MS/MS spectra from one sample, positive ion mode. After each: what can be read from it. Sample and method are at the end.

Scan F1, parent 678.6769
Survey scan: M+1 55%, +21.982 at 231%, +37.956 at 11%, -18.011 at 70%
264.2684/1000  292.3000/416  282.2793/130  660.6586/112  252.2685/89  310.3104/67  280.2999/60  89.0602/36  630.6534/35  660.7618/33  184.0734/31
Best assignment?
Lipid: Cer 44:1;O2 (C44H87NO3, [M+H]+). RT 14.9 min. Energy setting: 25.

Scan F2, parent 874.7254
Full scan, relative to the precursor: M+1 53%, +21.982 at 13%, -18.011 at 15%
184.0735/1000 [C5H15NO4P+]  86.0971/35  874.7231/31 [C50H101NO8P+ (precursor)]
Best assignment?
Lipid: PC 42:0 (C50H100NO8P, [M+H]+). RT 14.8 min. Energy setting: 25.

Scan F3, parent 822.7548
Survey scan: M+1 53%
549.4882/1000  523.4726/959  577.5196/870  95.0861/265 [C7H11+]  109.1016/172 [C8H13+]  81.0706/165 [C6H9+]  551.5034/146  83.0862/138 [C6H11+]  85.1019/125 [C6H13+]  97.1017/120 [C7H13+]  211.2057/114 [C14H27O+]  239.2370/110  123.1171/93 [C9H15+]  265.2527/85  111.1173/65 [C8H15+]  137.1325/52 [C10H17+]  135.1169/50 [C10H15+]  121.1015/44 [C9H13+]
Best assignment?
Level 3: TG 48:1 | C51H96O6 | [M+NH4]+. RT 16.3 min. Energy setting: 25.

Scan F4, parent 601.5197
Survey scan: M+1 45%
601.5194/1000 [C39H69O4+ (precursor)]  81.0706/470 [C6H9+]  95.0861/454 [C7H11+]  109.1016/248 [C8H13+]  83.0863/236 [C6H11+]  121.1015/166 [C9H13+]  97.1017/140 [C7H13+]  135.1171/131 [C10H15+]  123.1172/129 [C9H15+]  265.2527/116  93.0705/115 [C7H9+]  263.2370/101  107.0861/88 [C8H11+]  149.1324/83 [C11H17+]  79.0550/72 [C6H7+]  163.1484/71 [C12H19+]  111.1172/65 [C8H15+]  137.1324/56 [C10H17+]
What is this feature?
Ion C39H69O4+, likely [M+H-H2O]+ of C39H70O5; structure open. Class: Glycerolipids. (p = 0.95). RT 15.9 min. Energy setting: 25.

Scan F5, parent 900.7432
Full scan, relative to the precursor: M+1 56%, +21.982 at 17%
184.0735/1000 [C5H15NO4P+]  86.0971/43 [C5H12N+]  900.7374/33 [C52H103NO8P+ (precursor)]
Annotation?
Ion C52H103NO8P+, likely [M+H]+ of C52H102NO8P; structure open. Class: Glycerophospholipids. (p = 1.00). RT 14.9 min. Energy setting: 25.

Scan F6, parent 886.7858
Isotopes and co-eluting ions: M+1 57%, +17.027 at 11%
587.5038/1000  601.5199/646 [C39H69O4+]  589.5184/594  95.0861/523 [C7H11+]  81.0705/430 [C6H9+]  109.1016/314 [C8H13+]  83.0862/267 [C6H11+]  121.1012/205 [C9H13+]  563.5057/203 [C36H67O4+]  97.1019/191 [C7H13+]  135.1172/182 [C10H15+]  339.2900/170 [C21H39O3+]  603.5325/165  577.5172/162  615.5334/151  123.1173/141 [C9H15+]  613.5141/132  93.0707/129 [C7H9+]
Identity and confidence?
triacylglycerol; TG 53:4; C56H100O6; [M+NH4]+. RT 16.2 min. Energy setting: 25.

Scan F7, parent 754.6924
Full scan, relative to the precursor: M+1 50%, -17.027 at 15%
509.4579/1000 [C32H61O4+]  495.4405/787  481.4234/546  184.0729/428  95.0861/314 [C7H11+]  523.4723/277  537.4858/252  123.1173/240 [C9H15+]  109.1018/207 [C8H13+]  81.0707/178 [C6H9+]  97.1017/133 [C7H13+]  85.1018/124 [C6H13+]  211.2064/100 [C14H27O+]  447.6806/92  709.4211/84  83.0863/83 [C6H11+]  395.6566/83  88.1131/82 [C5H14N+]
Annotation?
[M+NH4]+ of TG 43:0, C46H88O6 (rule-based lipid annotation). RT 15.6 min. Energy setting: 25.

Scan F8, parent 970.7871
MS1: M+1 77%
625.5175/1000  95.0860/567 [C7H11+]  91.0548/539 [C7H7+]  93.0705/490 [C7H9+]  81.0707/473 [C6H9+]  131.0861/423 [C10H11+]  133.1017/406 [C10H13+]  623.5010/379  109.1017/328 [C8H13+]  79.0550/327 [C6H7+]  107.0863/312 [C8H11+]  121.1014/306 [C9H13+]  184.0732/306 [C9H12O4+•]  117.0705/304 [C9H9+]  105.0705/287 [C8H9+]  119.0861/280 [C9H11+]  171.1180/227 [C13H15+]  649.5209/218 [C43H69O4+]
Best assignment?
Precursor ion composition C63H104NO6+; no structure assigned. RT 15.6 min. Energy setting: 25.

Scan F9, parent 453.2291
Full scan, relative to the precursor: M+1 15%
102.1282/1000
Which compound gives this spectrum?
No annotation. RT 15.0 min. Energy setting: 25.

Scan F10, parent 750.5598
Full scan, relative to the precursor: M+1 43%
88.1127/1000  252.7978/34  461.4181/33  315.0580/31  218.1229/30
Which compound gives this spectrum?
Not annotated. RT 15.3 min. Energy setting: 25.

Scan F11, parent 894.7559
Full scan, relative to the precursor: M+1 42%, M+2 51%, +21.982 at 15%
575.5065/1000 [C37H67O4+]  95.0860/595 [C7H11+]  81.0704/387 [C6H9+]  109.1016/328 [C8H13+]  93.0705/257 [C7H9+]  201.1640/254 [C15H21+]  121.1011/243 [C9H13+]  91.0547/203 [C7H7+]  135.1173/195 [C10H15+]  83.0864/194 [C6H11+]  97.1016/192 [C7H13+]  117.0701/181 [C9H9+]  119.0858/180 [C9H11+]  131.0861/177 [C10H11+]  123.1165/172 [C9H15+]  229.9240/160  872.7739/160  157.1024/143 [C12H13+]
What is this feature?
Tentative composition C57H100NO6+. RT 15.6 min. Energy setting: 25.

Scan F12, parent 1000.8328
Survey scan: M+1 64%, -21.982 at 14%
81.0706/1000 [C6H9+]  653.5511/843 [C43H73O4+]  95.0861/790 [C7H11+]  131.0857/770 [C10H11+]  625.5198/758 [C41H69O4+]  91.0549/666 [C7H7+]  109.1016/604 [C8H13+]  119.0860/569 [C9H11+]  133.1014/557 [C10H13+]  93.0704/542 [C7H9+]  105.0703/538 [C8H9+]  107.0860/479 [C8H11+]  145.1013/477 [C11H13+]  121.1013/475 [C9H13+]  79.0551/457 [C6H7+]  135.1167/400 [C10H15+]  203.1798/399 [C15H23+]  117.0702/389 [C9H9+]
Which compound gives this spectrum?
Lipid: TG 62:10 (C65H106O6, [M+NH4]+). Sum composition; the individual chains are not resolved. RT 16.1 min. Energy setting: 25.

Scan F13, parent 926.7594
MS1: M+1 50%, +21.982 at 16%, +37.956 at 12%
184.0734/1000 [C5H15NO4P+]  86.0970/45 [C5H12N+]  926.7596/40 [C54H105NO8P+ (precursor)]
What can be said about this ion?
Fragments are those of a phosphatidylcholine. Mass fits PC 46:2, C54H104NO8P, as [M+H]+. RT 14.8 min. Energy setting: 25.

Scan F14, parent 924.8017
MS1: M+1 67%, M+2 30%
577.5196/1000  625.5196/771  603.5353/552  95.0861/551 [C7H11+]  81.0706/470 [C6H9+]  651.5352/440  339.2895/365  109.1017/335 [C8H13+]  83.0862/331 [C6H11+]  121.1015/282 [C9H13+]  135.1170/265 [C10H15+]  97.1018/247 [C7H13+]  265.2527/239  203.1797/217 [C15H23+]  93.0704/208 [C7H9+]  131.0858/194 [C10H11+]  313.2534/188 [C22H33O+]  91.0549/184 [C7H7+]
Identity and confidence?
triacylglycerol; TG 56:6; C59H102O6; [M+NH4]+. RT 16.2 min. Energy setting: 25.

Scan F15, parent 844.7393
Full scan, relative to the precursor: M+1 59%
523.4729/1000 [C33H63O4+]  577.5206/499 [C37H69O4+]  95.0864/366 [C7H11+]  313.2736/244  571.4750/240 [C37H63O4+]  109.1018/229 [C8H13+]  203.1797/229 [C15H23+]  81.0705/219 [C6H9+]  599.5023/216  285.2425/180  83.0863/178 [C6H11+]  287.2370/171  85.1019/165 [C6H13+]  545.4552/162  269.2270/160 [C20H29+]  97.1018/141 [C7H13+]  121.1018/114 [C9H13+]  133.1012/114 [C10H13+]
Which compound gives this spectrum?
Lipid: TG 50:4 (C53H94O6, [M+NH4]+). RT 15.9 min. Energy setting: 25.

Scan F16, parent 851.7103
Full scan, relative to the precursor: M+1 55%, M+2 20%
851.7099/1000 [C53H96NaO6+ (precursor)]  595.4717/67 [C37H64NaO4+]  573.4874/55 [C35H66NaO4+]  569.4563/31 [C35H62NaO4+]  597.4868/24 [C37H66NaO4+]  95.0861/22 [C7H11+]  547.4760/21 [C35H63O4+]  571.4735/19  81.0705/17 [C6H9+]  83.0863/15 [C6H11+]  623.5020/15 [C39H68NaO4+]  601.5184/14 [C37H70NaO4+]  121.1019/14 [C9H13+]  599.5027/13 [C37H68NaO4+]  551.5033/13 [C33H68NaO4+]  575.5042/13  109.1018/13 [C8H13+]  549.4839/12
Annotation?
Ion C53H96NaO6+, likely [M+Na]+ of C53H96O6; structure open. Class: Glycerolipids. (p = 0.93). RT 16.1 min. Energy setting: 25.

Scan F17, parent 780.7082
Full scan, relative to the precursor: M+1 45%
509.4564/1000  535.4730/765 [C34H63O4+]  521.4567/542  507.4439/484 [C32H59O4+]  95.0861/283 [C7H11+]  549.4846/231  495.4402/229  81.0706/209 [C6H9+]  481.4242/199  109.1021/193 [C8H13+]  83.0863/193 [C6H11+]  97.1019/190 [C7H13+]  537.4832/180  123.1171/174 [C9H15+]  219.2105/130  563.4964/129  523.4752/127 [C33H63O4+]  285.2439/126 [C17H33O3+]
What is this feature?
Level 3: TG 45:1 | C48H90O6 | [M+NH4]+. Sum composition; the individual chains are not resolved. RT 15.7 min. Energy setting: 25.

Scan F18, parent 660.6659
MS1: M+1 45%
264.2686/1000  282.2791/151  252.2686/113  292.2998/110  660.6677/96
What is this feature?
[M+H-H2O]+ of Cer 18:1;O2/26:0, C44H87NO3 (rule-based lipid annotation). Double-bond positions are not determined. RT 14.9 min. Energy setting: 25.

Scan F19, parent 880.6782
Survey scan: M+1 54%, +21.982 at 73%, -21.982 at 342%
164.0086/1000 [C2H8NNaO4P+]  739.6636/465  120.9664/346  717.6695/257  837.6294/243  549.6109/93  646.1353/89  654.9955/77  145.9977/76 [C2H6NNaO3P+]  247.2937/74  368.0716/73  124.9870/70  187.7982/66
Annotation?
[M+Na]+ of PE 44:1, C49H96NO8P. This ion alone may not settle the call. (p = 0.91). RT 14.9 min. Energy setting: 25.

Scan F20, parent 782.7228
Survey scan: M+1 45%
509.4574/1000 [C32H61O4+]  523.4729/799 [C33H63O4+]  537.4885/785 [C34H65O4+]  95.0861/339 [C7H11+]  109.1016/224 [C8H13+]  81.0707/190 [C6H9+]  495.4396/178  123.1170/168 [C9H15+]  85.1019/166 [C6H13+]  83.0863/155 [C6H11+]  97.1017/133 [C7H13+]  551.5049/129 [C35H67O4+]  211.2060/99 [C14H27O+]  565.5168/94  239.2366/89  111.1174/84 [C8H15+]  125.1328/54 [C9H17+]  481.4259/48 [C30H57O4+]
What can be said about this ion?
Lipid: TG 45:0 (C48H92O6, [M+NH4]+). Sum composition; the individual chains are not resolved. RT 16.0 min. Energy setting: 25.

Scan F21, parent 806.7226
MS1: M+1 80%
535.4728/1000 [C34H63O4+]  549.4889/309 [C35H65O4+]  95.0862/304 [C7H11+]  561.4857/266  533.4544/261  521.4554/246  109.1016/235 [C8H13+]  121.1014/222 [C9H13+]  547.4705/210  81.0705/198 [C6H9+]  83.0863/195 [C6H11+]  507.4402/186  97.1017/177 [C7H13+]  135.1170/176 [C10H15+]  123.1172/160 [C9H15+]  563.5021/147  311.2587/146 [C19H35O3+]  509.4574/146 [C32H61O4+]
Which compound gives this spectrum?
Ion C50H96NO6+, likely [M+NH4]+ of C50H92O6; structure open. Class: Glycerolipids. (p = 0.97). RT 15.8 min. Energy setting: 25.

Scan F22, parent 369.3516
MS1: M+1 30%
369.3519/1000 [C27H45+ (precursor)]  135.1171/281 [C10H15+]  161.1327/260 [C12H17+]  147.1170/204 [C11H15+]  109.1018/163 [C8H13+]  95.0862/155 [C7H11+]  175.1484/151 [C13H19+]  81.0708/140 [C6H9+]  149.1327/124 [C11H17+]  243.2119/101 [C18H27+]  163.1482/94 [C12H19+]  257.2267/89 [C19H29+]  189.1641/85 [C14H21+]  203.1796/84 [C15H23+]  215.1793/80  97.1018/79 [C7H13+]  83.0863/77 [C6H11+]  107.0859/67 [C8H11+]
Best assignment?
Ion formula C27H45+; adduct and structure open. Class: Steroids and steroid derivatives. (p = 1.00). RT 16.0 min. Energy setting: 25.

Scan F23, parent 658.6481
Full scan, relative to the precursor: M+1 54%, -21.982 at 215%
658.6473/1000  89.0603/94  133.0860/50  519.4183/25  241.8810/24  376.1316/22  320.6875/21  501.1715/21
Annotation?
Ion C42H85NNaO2+, likely [M+Na]+ of C42H85NO2; structure open. This ion alone may not settle the call. (p = 0.93). RT 14.9 min. Energy setting: 25.

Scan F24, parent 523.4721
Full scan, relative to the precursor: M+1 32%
523.4726/1000 [C33H63O4+ (precursor)]  95.0861/406 [C7H11+]  85.1019/268 [C6H13+]  109.1016/244 [C8H13+]  81.0706/236 [C6H9+]  225.2214/231 [C15H29O+]  83.0862/156 [C6H11+]  123.1171/138 [C9H15+]  97.1018/84 [C7H13+]  111.1171/76 [C8H15+]  137.1327/66 [C10H17+]  151.1483/37 [C11H19+]  125.1329/36 [C9H17+]  207.2111/26 [C15H27+]  99.1173/17 [C7H15+]  243.2325/17 [C15H31O2+]
Annotation?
Tentative composition C33H63O4+. (p = 0.66). RT 16.3 min. Energy setting: 25.

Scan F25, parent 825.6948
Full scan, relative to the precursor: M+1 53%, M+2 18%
825.6945/1000 [C51H94NaO6+ (precursor)]  543.4393/55 [C33H60NaO4+]  571.4711/53 [C35H64NaO4+]  521.4577/44  597.4863/37 [C37H66NaO4+]  549.4873/37 [C33H66NaO4+]  575.5042/24  95.0861/20 [C7H11+]  81.0705/17 [C6H9+]  109.1018/14 [C8H13+]  625.5176/12 [C39H70NaO4+]  135.1172/12 [C10H15+]  569.4554/11 [C35H62NaO4+]  83.0862/11 [C6H11+]  97.1020/10 [C7H13+]  121.1017/10 [C9H13+]  603.5345/9 [C37H72NaO4+]  123.1175/8 [C9H15+]
Which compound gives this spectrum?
Ion C51H94NaO6+, likely [M+Na]+ of C51H94O6; structure open. Class: Glycerolipids. (p = 0.98). RT 15.9 min. Energy setting: 25.

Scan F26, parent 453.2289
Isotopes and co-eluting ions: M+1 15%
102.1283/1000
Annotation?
Unassigned. RT 15.8 min. Energy setting: 25.

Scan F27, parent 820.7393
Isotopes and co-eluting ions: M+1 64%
521.4572/1000 [C33H61O4+]  549.4883/713  575.5039/479  603.5351/214  95.0861/210 [C7H11+]  81.0706/167 [C6H9+]  109.1017/153 [C8H13+]  83.0863/122 [C6H11+]  547.4736/113 [C35H63O4+]  97.1019/112 [C7H13+]  265.2529/100 [C18H33O+]  135.1170/99 [C10H15+]  121.1017/90 [C9H13+]  123.1172/90 [C9H15+]  237.2209/89  111.1173/76 [C8H15+]  211.2060/72 [C14H27O+]  137.1328/55 [C10H17+]
What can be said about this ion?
Lipid: TG 48:2 (C51H94O6, [M+NH4]+). Only the total of carbons and double bonds is known. RT 15.9 min. Energy setting: 25.

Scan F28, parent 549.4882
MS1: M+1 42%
549.4871/1000 [C35H65O4+ (precursor)]  95.0862/355 [C7H11+]  81.0707/242 [C6H9+]  83.0864/190 [C6H11+]  109.1017/179 [C8H13+]  97.1017/137 [C7H13+]  123.1172/120 [C9H15+]  135.1173/112 [C10H15+]  121.1013/105 [C9H13+]  85.1019/101 [C6H13+]  211.2061/100 [C14H27O+]  265.2538/82 [C18H33O+]  111.1168/64 [C8H15+]  230.1468/64  149.1327/63 [C11H17+]  107.0863/59 [C8H11+]  237.2213/54  239.2381/52 [C16H31O+]
What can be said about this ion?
Ion formula C35H65O4+; adduct and structure open. Class: Glycerolipids. (p = 1.00). RT 15.9 min. Energy setting: 25.

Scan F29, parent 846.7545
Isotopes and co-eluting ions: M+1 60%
547.4726/1000  575.5040/978  549.4881/804  601.5197/506 [C39H69O4+]  95.0861/356 [C7H11+]  81.0706/290 [C6H9+]  573.4885/246 [C37H65O4+]  83.0862/222 [C6H11+]  109.1016/222 [C8H13+]  121.1016/162 [C9H13+]  97.1017/153 [C7H13+]  123.1172/146 [C9H15+]  135.1171/144 [C10H15+]  237.2214/125  265.2529/120 [C18H33O+]  149.1326/95 [C11H17+]  111.1170/89 [C8H15+]  263.2375/88 [C18H31O+]
What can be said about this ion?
Level 3: TG 50:3 | C53H96O6 | [M+NH4]+. Only the total of carbons and double bonds is known. RT 16.0 min. Energy setting: 25.

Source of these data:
Acquired on: Thermo Q Exactive Orbitrap
Run type: pooled QC
Method: positive ion mode
Sample metadata: material: Renal cancer cells (RCC4); sample source: Renal cancer cells (RCC4) Factor Value[Ion; chromatography: Reversed phase; ACQUITY UPLC CSH C18 (150 x 2.1mm,1.7um)
Project: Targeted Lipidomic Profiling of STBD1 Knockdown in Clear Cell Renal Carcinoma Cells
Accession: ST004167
